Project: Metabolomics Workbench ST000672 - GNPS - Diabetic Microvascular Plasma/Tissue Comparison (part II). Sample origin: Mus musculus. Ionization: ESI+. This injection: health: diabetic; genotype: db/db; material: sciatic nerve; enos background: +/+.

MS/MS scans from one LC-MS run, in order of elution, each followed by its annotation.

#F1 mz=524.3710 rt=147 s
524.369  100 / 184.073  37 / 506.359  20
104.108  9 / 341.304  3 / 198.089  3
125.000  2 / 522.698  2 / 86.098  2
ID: Lipid: LPC 18:0 (C26H54NO7P, [M+H]+). Branching and the place of the chain on the backbone are not determined.
Peak assignments: 104.108 C5H14NO+; 125.000 C2H6O4P+; 184.073 C5H15NO4P+; 198.089 C6H17NO4P+; 341.304 C21H41O3+; 506.359 C26H53NO6P+; 524.369 precursor

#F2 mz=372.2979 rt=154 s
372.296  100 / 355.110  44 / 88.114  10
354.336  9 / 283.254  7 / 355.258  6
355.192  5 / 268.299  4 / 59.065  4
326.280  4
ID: No annotation.

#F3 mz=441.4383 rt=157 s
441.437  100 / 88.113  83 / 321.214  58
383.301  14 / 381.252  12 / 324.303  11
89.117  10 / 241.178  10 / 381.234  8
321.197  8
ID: Not annotated.
